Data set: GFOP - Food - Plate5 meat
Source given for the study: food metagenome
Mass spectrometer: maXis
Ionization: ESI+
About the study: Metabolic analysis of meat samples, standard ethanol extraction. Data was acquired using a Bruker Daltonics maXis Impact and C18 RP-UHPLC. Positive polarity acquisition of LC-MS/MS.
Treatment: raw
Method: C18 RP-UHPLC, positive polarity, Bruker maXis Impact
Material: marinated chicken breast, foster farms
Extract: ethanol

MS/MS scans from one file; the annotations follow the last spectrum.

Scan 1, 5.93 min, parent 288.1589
strong (>30%): 135.044 [C8H7O2+ methylenedioxybenzyl or methoxybenzoyl] 288.159 [C17H22NO3+ precursor]
medium (5-30%): 136.048 138.091 [C8H12NO+]
weak (<5%): 139.095 152.107 [C9H14NO+] 153.113 161.061
Scan 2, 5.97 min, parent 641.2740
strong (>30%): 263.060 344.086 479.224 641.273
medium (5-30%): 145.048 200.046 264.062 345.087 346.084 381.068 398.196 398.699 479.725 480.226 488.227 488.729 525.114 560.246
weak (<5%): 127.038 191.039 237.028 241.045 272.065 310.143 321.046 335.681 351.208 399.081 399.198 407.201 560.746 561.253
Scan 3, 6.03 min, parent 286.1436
strong (>30%): 135.044 [C8H7O2+] 201.054 [C12H9O3+ (C5H11N lost)]
medium (5-30%): 115.054 [C9H7+] 143.049 [C10H7O+] 159.044 [C10H7O2+] 171.044 [C11H7O2+] 173.059 [C11H9O2+] 202.058 286.144 [C17H20NO3+ precursor]
weak (<5%): 112.076 [C6H10NO+] 116.057 136.047 144.052 151.099 172.047
Scan 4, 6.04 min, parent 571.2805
strong (>30%): 286.144 [C17H20NO3+]
medium (5-30%): 201.054 [C12H9O3+] 287.147
weak (<5%): 135.044 202.058
Scan 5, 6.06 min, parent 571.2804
strong (>30%): 286.143 [C17H20NO3+]
medium (5-30%): 201.054 [C12H9O3+] 287.147
weak (<5%): 135.044 202.058 288.150
Scan 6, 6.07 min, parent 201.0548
strong (>30%): 115.054 [C9H7+ (C3H2O3 lost)]
medium (5-30%): 116.057 143.049 [C10H7O+ (C2H2O2 lost)] 144.050 159.042 171.044 [C11H7O2+ (CH2O lost)] 201.054 [C12H9O3+ precursor]
weak (<5%): 105.070 155.059 157.081 172.051 182.117
Scan 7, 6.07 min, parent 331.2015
strong (>30%): 201.054 [C12H9O3+] 286.144 [C17H20NO3+ (C2H7N lost)]
medium (5-30%): 135.044 [C8H7O2+] 143.049 [C10H7O+] 171.044 [C11H7O2+] 202.057 287.146
weak (<5%): 112.076 115.054 149.059 [C9H9O2+] 151.099 159.041 173.060
Scan 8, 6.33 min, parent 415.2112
strong (>30%): 119.085 [C9H11+] 210.138
medium (5-30%): 91.054 [C7H7+] 105.071 [C8H9+] 107.084 120.089 133.100 [C10H13+] 135.079 145.101 [C11H13+] 146.103 147.116 [C11H15+] 155.087 157.100 159.116 [C12H15+] 161.131 171.116 [C13H15+] 183.113 185.012 195.117 [C15H15+] 199.151 201.111 [C10H17O4+] 203.023 211.146 221.036 227.026 228.149 241.193 242.196 245.035 251.180 [C19H23+] 252.178 253.192 269.189 [C19H25O+] 281.228 395.289 413.293
Scan 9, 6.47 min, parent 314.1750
strong (>30%): 131.049 [C9H7O+]
medium (5-30%): 103.054 [C8H7+] 132.052 135.043 [C8H7O2+] 138.091 [C8H12NO+] 161.060 [C10H9O2+] 187.075 [C12H11O2+] 314.175 [C19H24NO3+ precursor]
weak (<5%): 112.076 153.115 162.062 201.091
Scan 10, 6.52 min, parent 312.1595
strong (>30%): 141.070 [C11H9+] 169.064 [C12H9O+] 227.070 [C14H11O3+ (C5H11N lost)]
medium (5-30%): 103.054 [C8H7+] 112.076 [C6H10NO+] 131.049 [C9H7O+] 138.091 [C8H12NO+] 142.073 161.059 [C10H9O2+] 170.068 197.059 [C13H9O2+] 199.075 [C13H11O2+] 228.073
weak (<5%): 132.052 135.044 159.044 164.107 198.063 200.079 312.159 [C19H22NO3+ precursor]
Scan 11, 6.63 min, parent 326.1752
strong (>30%): 98.060 [C5H8NO+] 131.049 [C9H7O+] 150.091 [C9H12NO+] 165.115 [C10H15NO+•]
medium (5-30%): 103.054 [C8H7+] 132.052 161.059 [C10H9O2+] 326.175 [C20H24NO3+ precursor]
weak (<5%): 99.064 124.076 [C7H10NO+] 135.045 136.076 137.082 151.094 162.062 164.107 166.118 227.105
Scan 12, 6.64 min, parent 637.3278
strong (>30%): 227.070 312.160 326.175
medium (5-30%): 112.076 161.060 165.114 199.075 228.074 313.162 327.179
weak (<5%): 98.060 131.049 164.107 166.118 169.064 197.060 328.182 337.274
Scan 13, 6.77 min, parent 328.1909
strong (>30%): 135.044 [C8H7O2+]
medium (5-30%): 98.061 124.075 [C7H10NO+] 131.049 [C9H7O+] 136.047 161.060 [C10H9O2+] 229.122 328.191 [C20H26NO3+ precursor]
weak (<5%): 103.055 129.069 [C10H9+] 133.066 139.100 143.050 149.060 [C9H9O2+] 157.065 [C11H9O+] 159.080 [C11H11O+] 171.116 173.060 [C11H9O2+] 187.076 [C12H11O2+] 199.112 206.152
Scan 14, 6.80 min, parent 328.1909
strong (>30%): 131.049 [C9H7O+]
medium (5-30%): 103.054 [C8H7+] 132.052 135.044 [C8H7O2+] 161.059 [C10H9O2+] 167.132 328.191 [C20H26NO3+ precursor]
weak (<5%): 129.069 149.060 152.106 [C9H14NO+] 157.064 162.063 187.075 [C12H11O2+] 188.082 227.107 229.121
Scan 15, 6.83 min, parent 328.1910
strong (>30%): 131.049 [C9H7O+]
medium (5-30%): 103.054 [C8H7+] 132.052 161.059 [C10H9O2+] 167.130
weak (<5%): 104.058 135.043 152.107 [C9H14NO+] 162.063 328.191 [C20H26NO3+ precursor]
Scan 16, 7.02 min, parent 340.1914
strong (>30%): 112.076 [C6H10NO+] 131.049 [C9H7O+] 161.059 [C10H9O2+] 179.130 [C11H17NO+•] 340.190 [C21H26NO3+ precursor]
medium (5-30%): 84.081 [C5H10N+] 103.054 [C8H7+] 132.052 135.043 [C8H7O2+] 138.091 [C8H12NO+] 151.098 152.105 164.107 [C10H14NO+] 178.122 [C11H16NO+] 180.134 187.074 [C12H11O2+] 227.106 [C15H15O2+]
weak (<5%): 95.048 104.058 113.080 124.113 129.068 136.074 150.090 154.122 155.084 157.065 162.063 188.081 197.096 213.089 218.154 223.075 [C15H11O2+] 255.102
Scan 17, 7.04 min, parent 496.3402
strong (>30%): 184.073 [C5H15NO4P+]
medium (5-30%): 104.107 [C5H14NO+] 125.000 [C2H6O4P+] 185.076 313.274 [C19H37O3+] 478.329 [C24H49NO6P+ (H2O lost)] 496.340 [C24H51NO7P+ precursor]
weak (<5%): 86.097 258.109
Scan 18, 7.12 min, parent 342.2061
strong (>30%): 131.049 [C9H7O+]
medium (5-30%): 103.054 [C8H7+] 132.052 135.044 [C8H7O2+] 161.060 [C10H9O2+] 181.146 342.204 [C21H28NO3+ precursor]
weak (<5%): 104.056 112.075 [C6H10NO+] 136.046 162.064 166.123 [C10H16NO+] 185.093 229.121

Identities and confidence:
1 (288.1589): Level 2: Piperanine | C17H21NO3 | [M+H]+ | O=C(C=CCCc1ccc2c(c1)OCO2)N1CCCCC1. Class: Organoheterocyclic compounds / Benzodioxoles.
2 (641.2740): Unassigned.
3 (286.1436): Piperine, C17H19NO3, [M+H]+, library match (level 2). SMILES O=C(C=CC=Cc1ccc2c(c1)OCO2)N1CCCCC1. Class: Alkaloids and derivatives. Co-elutes with 7, which gives this ion as a fragment: possibly formed in the source.
4 (571.2805): Composition C34H39N2O6+; not identified further. Likely class: Benzodioxoles.
5 (571.2804): Composition C34H39N2O6+; not identified further. Likely class: Benzodioxoles.
6 (201.0548): Composition C12H9O3+; not identified further. Likely class: Benzodioxoles.
7 (331.2015): C19H27N2O3+; most likely C19H26N2O3 as [M+H]+. No structure assigned. Likely class: Benzodioxoles.
8 (415.2112): Composition C24H31O6+; not identified further.
Ranked candidates for C24H32O7 [M+H-H2O]+: COCC(Cc1ccc(OC)c(OC)c1)C(COC)Cc1cc(OC)c2c(c1)OCO2 0.16; something else 0.84
9 (314.1750): Composition C19H24NO3+; not identified further. Likely class: Benzodioxoles.
10 (312.1595): Composition C19H22NO3+; not identified further. Likely class: Benzodioxoles.
11 (326.1752): Composition C20H24NO3+; not identified further. Likely class: Benzodioxoles.
12 (637.3278): Not annotated.
13 (328.1909): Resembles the [M+H]+ spectrum of piperettine (O=C(CCCCC=Cc1ccc2c(c1)OCO2)N1CCCCC1, m/z 316.1907); the precursor differs by +C. Likely C20H25NO3, observed as [M+H]+. The scaffold is a hypothesis.
14 (328.1909): Composition C20H26NO3+; not identified further. Likely class: Benzodioxoles.
15 (328.1910): Composition C20H26NO3+; not identified further. Likely class: Benzodioxoles.
16 (340.1914): Composition C21H26NO3+; not identified further. Likely class: Benzodioxoles.
17 (496.3402): Fragments are those of a lysophosphatidylcholine. Mass fits LPC 16:0, C24H50NO7P, as [M+H]+. The spectrum gives chain length, not branching or attachment site.
18 (342.2061): Composition C21H28NO3+; not identified further. Likely class: Benzodioxoles.
